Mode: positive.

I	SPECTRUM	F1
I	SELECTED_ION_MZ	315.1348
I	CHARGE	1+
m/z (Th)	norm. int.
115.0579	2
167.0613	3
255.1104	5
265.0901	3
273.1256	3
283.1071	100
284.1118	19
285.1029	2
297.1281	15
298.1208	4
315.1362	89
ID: C17H19N2O4+; most likely C17H18N2O4 as [M+H]+. No structure assigned. Class: Harmala alkaloids. Retention 7.3 min.
Peaks:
255.1104 C15H15N2O2+
283.1071 C16H15N2O3+
315.1362 precursor
Structure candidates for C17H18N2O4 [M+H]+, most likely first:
30% DMCM, CCc1c(C(=O)OC)ncc2[nH]c3cc(OC)c(OC)cc3c12
3% COC(=O)c1nn(-c2ccc(OC)cc2)c2c1C(=O)CCCC2
3% COC(=O)c1c(C)nc(C)c(C(=O)OC)c1-c1ccc(N)cc1
3% CCOC(=O)c1ncc2[nH]c3cccc(CO)c3c2c1COC
61% none of these

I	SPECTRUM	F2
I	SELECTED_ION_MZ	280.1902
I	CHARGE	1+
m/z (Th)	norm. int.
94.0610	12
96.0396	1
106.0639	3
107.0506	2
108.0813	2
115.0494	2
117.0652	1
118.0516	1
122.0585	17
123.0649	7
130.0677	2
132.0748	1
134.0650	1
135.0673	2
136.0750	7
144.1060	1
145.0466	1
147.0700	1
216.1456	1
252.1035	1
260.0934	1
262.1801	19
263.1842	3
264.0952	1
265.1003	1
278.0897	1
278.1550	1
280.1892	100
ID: C16H26NO3+; most likely C16H25NO3 as [M+H]+. No structure assigned. Retention 9.6 min.
Peaks:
106.0639 C7H8N+
108.0813 C7H10N+
122.0585 C7H8NO+
136.0750 C8H10NO+
262.1801 C16H24NO2+
280.1892 precursor

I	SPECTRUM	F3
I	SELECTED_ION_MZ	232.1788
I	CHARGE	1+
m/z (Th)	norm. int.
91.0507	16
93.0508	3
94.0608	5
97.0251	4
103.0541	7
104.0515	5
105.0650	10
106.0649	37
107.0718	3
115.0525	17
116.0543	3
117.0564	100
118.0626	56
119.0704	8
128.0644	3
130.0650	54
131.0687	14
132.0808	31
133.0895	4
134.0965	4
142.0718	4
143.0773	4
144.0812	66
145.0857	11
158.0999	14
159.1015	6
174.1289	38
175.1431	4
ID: Composition C14H22N3+; not identified further. Retention 9.9 min.
Peaks:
103.0541 C8H7+
106.0649 C7H8N+
115.0525 C9H7+
130.0650 C9H8N+
132.0808 C9H10N+
134.0965 C9H12N+
144.0812 C10H10N+
174.1289 C12H16N+

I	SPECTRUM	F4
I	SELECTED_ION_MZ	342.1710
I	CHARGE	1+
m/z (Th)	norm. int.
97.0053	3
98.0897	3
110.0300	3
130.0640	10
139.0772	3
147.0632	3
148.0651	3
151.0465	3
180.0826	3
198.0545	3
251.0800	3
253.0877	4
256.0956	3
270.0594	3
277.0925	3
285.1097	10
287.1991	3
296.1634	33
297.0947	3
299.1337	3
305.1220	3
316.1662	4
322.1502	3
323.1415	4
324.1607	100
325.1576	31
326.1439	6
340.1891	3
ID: Composition C20H24NO4+; not identified further. Retention 10.5 min.
Peaks:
130.0640 C9H8N+
285.1097 C17H17O4+
296.1634 C19H22NO2+
324.1607 C20H22NO3+

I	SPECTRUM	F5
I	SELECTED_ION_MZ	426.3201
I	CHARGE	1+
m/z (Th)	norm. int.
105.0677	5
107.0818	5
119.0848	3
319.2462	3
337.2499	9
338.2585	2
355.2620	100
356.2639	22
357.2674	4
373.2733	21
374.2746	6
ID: cholic acid, CC(CCC(=O)O)C1CCC2C3C(O)CC4CC(O)CCC4(C)C3CC(O)C12C or a close isomer (C24H40O5, [M+NH4]+). Retention 13.6 min.
Peaks:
105.0677 C8H9+
337.2499 C24H33O+
355.2620 C24H35O2+
373.2733 C24H37O3+
Structure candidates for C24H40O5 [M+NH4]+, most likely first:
44% cholic acid, CC(CCC(=O)O)C1CCC2C3C(O)CC4CC(O)CCC4(C)C3CC(O)C12C
10% Muricholic acid, CC(CCC(=O)O)C1CCC2C3C(O)C(O)C4CC(O)CCC4(C)C3CCC12C
7% CC(CCC(=O)O)C1C(O)CC2C3C(O)CC4CCCCC4(C)C3CC(O)C21C
5% CC(CCC(=O)O)C1CC(O)C2C3CCC4CC(O)CCC4(C)C3C(O)CC12C
4% 1,3,12-Trihydroxycholan-24-oic acid, CC(CCC(=O)O)C1CCC2C3CCC4CC(O)CC(O)C4(C)C3CC(O)C12C
30% none of these

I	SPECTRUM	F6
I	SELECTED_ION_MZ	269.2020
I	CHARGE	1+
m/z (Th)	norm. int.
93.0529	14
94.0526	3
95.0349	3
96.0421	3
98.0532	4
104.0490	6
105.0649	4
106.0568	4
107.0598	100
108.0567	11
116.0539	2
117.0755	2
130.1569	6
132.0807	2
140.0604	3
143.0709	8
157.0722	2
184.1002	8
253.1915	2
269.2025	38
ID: C18H25N2+; most likely C18H24N2 as [M+H]+. No structure assigned. Retention 13.9 min.
Peaks:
104.0490 C7H6N+
107.0598 C6H7N2+
130.1569 C8H20N+
269.2025 precursor
Structure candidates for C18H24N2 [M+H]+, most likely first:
30% 6PPD, CC(C)CC(C)Nc1ccc(Nc2ccccc2)cc1
29% 4-N-hexan-2-yl-1-N-phenylbenzene-1,4-diamine, CCCCC(C)Nc1ccc(Nc2ccccc2)cc1
41% none of these

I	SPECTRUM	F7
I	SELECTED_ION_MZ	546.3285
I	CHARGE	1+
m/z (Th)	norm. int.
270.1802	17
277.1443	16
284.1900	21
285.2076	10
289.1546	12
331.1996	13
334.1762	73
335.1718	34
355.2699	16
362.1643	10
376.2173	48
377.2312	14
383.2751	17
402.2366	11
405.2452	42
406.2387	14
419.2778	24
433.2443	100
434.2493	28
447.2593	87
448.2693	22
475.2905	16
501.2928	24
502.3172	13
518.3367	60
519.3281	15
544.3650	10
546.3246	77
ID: C28H44N5O6+; most likely C28H43N5O6 as [M+H]+. No structure assigned. Retention 13.9 min.
Peaks:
270.1802 C13H24N3O3+
284.1900 C9H26N5O5+
334.1762 C17H24N3O4+
335.1718 C16H23N4O4+
377.2312 C22H33O5+
447.2593 C23H35N4O5+
475.2905 C25H39N4O5+
518.3367 C27H44N5O5+
546.3246 precursor

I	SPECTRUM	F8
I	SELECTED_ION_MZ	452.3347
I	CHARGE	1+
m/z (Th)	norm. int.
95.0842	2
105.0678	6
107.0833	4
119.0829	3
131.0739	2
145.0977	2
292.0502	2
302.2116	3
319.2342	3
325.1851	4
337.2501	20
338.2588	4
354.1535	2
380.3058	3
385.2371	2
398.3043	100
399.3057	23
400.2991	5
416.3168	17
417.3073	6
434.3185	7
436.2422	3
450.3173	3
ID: C26H46NO5+; most likely C26H45NO5 as [M+H]+. No structure assigned. Retention 14.0 min.
Peaks:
105.0678 C8H9+
107.0833 C8H11+
337.2501 C24H33O+
398.3043 C26H40NO2+
400.2991 C22H42NO5+
416.3168 C26H42NO3+

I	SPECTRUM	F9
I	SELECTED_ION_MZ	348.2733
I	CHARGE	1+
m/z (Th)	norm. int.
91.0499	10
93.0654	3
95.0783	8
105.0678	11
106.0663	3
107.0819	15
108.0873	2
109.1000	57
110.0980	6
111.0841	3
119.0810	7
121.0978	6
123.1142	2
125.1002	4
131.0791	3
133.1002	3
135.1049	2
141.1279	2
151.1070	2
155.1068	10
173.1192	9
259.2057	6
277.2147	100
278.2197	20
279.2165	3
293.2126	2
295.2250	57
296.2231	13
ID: C18H38NO5+; most likely C18H34O5 as [M+NH4]+. No structure assigned. Retention 14.1 min.
Peaks:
105.0678 C8H9+
109.1000 C8H13+
155.1068 C9H15O2+
259.2057 C18H27O+
277.2147 C18H29O2+
295.2250 C18H31O3+
296.2231 C17H30NO3+

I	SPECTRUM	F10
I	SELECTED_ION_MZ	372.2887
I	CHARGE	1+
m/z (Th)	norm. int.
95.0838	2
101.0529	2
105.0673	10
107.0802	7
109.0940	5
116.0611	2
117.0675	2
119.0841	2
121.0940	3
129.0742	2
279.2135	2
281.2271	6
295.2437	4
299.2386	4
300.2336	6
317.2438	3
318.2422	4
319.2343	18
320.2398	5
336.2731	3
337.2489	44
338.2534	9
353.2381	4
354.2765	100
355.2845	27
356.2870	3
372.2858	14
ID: Composition C24H38NO2+; not identified further. Retention 14.5 min.
Peaks:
281.2271 C21H29+
299.2386 C21H31O+
300.2336 C20H30NO+
337.2489 C24H33O+
354.2765 C24H36NO+
372.2858 precursor
Structure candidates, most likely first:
24% CC(CCC(N)=O)C1CCC2C3C(O)CC4CC(O)CCC4(C)C3CC(O)C12C as [M+H-2H2O]+
20% CC(CCC(N)=O)C1CCC2=C3CCC4CC(O)CCC4(C)C3CC(O)C21C as [M+H-H2O]+
7% CC(CCC(N)=O)C1CCC2C3C(=O)CC4CC(O)CCC4(C)C3CCC12C as [M+H-H2O]+
49% none of these

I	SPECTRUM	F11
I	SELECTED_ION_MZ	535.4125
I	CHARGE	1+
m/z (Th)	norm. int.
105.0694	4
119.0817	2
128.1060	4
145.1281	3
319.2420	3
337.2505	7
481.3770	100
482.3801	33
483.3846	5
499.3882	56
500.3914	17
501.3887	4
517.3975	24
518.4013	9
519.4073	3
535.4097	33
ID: C31H55N2O5+; most likely C31H54N2O5 as [M+H]+. No structure assigned. Class: Steroids and steroid derivatives. Retention 14.8 min.
Peaks:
128.1060 C7H14NO+
337.2505 C19H33N2O3+
481.3770 C31H49N2O2+
499.3882 C31H51N2O3+
517.3975 C31H53N2O4+
535.4097 precursor
Structure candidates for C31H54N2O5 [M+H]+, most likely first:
10% N-acetyl-cadaverine-CA, CC(=O)NCCCCCNC(=O)CCC(C)C1CCC2C3C(O)CC4CC(O)CCC4(C)C3CC(O)C12C (in silico)
4% CC(=O)NCCCCCNC(=O)CCC(C)C1CCC2C3C(O)C(O)C4CC(O)CCC4(C)C3CCC12C (in silico)
86% none of these

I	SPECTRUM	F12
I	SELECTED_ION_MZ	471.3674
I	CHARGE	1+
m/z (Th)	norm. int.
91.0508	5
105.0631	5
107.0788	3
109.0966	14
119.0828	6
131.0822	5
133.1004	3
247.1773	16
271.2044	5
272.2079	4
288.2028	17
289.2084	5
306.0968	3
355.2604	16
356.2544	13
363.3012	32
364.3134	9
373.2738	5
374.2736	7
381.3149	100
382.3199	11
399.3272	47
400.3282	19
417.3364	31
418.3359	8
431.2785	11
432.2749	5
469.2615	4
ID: Composition C27H51O6+; not identified further. Class: Steroids and steroid derivatives. Retention 16.7 min.
Peaks:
355.2604 C24H35O2+
373.2738 C24H37O3+
381.3149 C27H41O+
399.3272 C27H43O2+
417.3364 C27H45O3+

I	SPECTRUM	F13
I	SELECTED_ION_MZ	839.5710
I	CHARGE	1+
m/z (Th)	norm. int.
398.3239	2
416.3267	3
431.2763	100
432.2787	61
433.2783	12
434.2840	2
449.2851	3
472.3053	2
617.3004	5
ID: Composition C48H80NaO10+; not identified further. Retention 16.7 min.

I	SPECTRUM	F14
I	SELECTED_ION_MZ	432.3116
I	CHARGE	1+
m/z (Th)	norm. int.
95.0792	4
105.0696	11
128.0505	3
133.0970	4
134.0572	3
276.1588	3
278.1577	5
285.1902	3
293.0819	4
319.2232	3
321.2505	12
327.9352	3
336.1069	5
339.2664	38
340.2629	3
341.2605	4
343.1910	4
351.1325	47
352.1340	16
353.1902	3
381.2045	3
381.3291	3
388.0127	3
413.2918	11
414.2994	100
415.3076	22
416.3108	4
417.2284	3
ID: Composition C26H42NO4+; not identified further. Possibly formed in the source. Retention 16.8 min.
Peaks:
105.0696 C8H9+
339.2664 C24H35O+
414.2994 C26H40NO3+

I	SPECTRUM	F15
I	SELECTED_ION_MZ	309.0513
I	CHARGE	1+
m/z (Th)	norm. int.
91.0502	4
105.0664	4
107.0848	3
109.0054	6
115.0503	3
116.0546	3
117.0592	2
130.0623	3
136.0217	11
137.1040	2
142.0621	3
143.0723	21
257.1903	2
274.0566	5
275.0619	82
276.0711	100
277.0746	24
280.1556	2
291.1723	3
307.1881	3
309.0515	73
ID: C17H13N2S2+; most likely C17H12N2S2 as [M+H]+. No structure assigned. Retention 17.6 min.
Peaks:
136.0217 C7H6NS+
275.0619 C17H11N2S+
309.0515 precursor

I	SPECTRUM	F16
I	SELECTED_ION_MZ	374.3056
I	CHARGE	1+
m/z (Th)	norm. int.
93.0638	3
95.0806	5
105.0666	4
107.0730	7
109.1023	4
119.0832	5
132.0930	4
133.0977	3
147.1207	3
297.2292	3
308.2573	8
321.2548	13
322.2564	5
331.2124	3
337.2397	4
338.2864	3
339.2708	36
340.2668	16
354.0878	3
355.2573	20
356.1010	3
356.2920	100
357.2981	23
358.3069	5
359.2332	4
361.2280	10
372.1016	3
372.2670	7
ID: Composition C24H40NO2+; not identified further. Retention 17.7 min.
Peaks:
119.0832 C9H11+
308.2573 C19H34NO2+
321.2548 C24H33+
356.2920 C24H38NO+
Structure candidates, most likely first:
47% CC(CCC(N)=O)C1CCC2C3CC=C4CC(O)CCC4(C)C3CCC12C as [M+H]+
12% CC(CCC(N)=O)C1CCC2C3CCC4CC(O)CCC4(C)C3CC(O)C12C as [M+H-H2O]+
41% none of these

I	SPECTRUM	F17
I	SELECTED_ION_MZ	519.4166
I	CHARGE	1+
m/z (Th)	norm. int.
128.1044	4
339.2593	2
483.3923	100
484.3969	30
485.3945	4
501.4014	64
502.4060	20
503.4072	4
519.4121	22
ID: C31H55N2O4+; most likely C31H54N2O4 as [M+H]+. No structure assigned. Retention 17.8 min.
Peaks:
483.3923 C31H51N2O2+
501.4014 C31H53N2O3+
519.4121 precursor
Structure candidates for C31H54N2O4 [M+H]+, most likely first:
16% CC(=O)NCCCCCNC(=O)CCC(C)C1CCC2C3CCC4CC(O)CCC4(C)C3CC(O)C12C (in silico)
84% none of these

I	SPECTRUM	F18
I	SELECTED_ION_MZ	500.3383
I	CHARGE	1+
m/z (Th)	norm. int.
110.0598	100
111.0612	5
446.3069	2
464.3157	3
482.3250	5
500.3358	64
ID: C30H46NO5+; most likely C30H45NO5 as [M+H]+. No structure assigned. Retention 18.4 min.
Peaks:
110.0598 C6H8NO+
482.3250 C30H44NO4+
500.3358 precursor

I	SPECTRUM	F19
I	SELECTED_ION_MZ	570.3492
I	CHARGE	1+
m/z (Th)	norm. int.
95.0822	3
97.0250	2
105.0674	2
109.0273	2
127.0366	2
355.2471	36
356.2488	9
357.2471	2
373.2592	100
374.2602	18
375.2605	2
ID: Composition C26H52NO12+; not identified further. Retention 19.4 min.

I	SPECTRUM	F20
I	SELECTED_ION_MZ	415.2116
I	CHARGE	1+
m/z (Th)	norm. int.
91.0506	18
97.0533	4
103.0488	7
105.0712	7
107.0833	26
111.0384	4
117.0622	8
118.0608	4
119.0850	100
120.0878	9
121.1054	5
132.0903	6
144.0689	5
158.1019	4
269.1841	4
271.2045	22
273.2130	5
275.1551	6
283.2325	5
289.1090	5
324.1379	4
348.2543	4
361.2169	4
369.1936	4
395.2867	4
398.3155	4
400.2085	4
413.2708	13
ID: Composition C24H31O6+; not identified further. Retention 19.4 min.
Peaks:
105.0712 C8H9+
107.0833 C8H11+
119.0850 C9H11+
271.2045 C19H27O+
289.1090 C16H17O5+

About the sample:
Species: Bacteria (unidentified marine isolate)
MS platform: micrOTOF-Q II
Extract: ethyl acetate
Insecticidal activity class: C
Method: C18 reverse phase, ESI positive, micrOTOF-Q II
Material: bacterial culture extract
Medium: A1 liquid medium
Setting: cnidarian-associated
Study: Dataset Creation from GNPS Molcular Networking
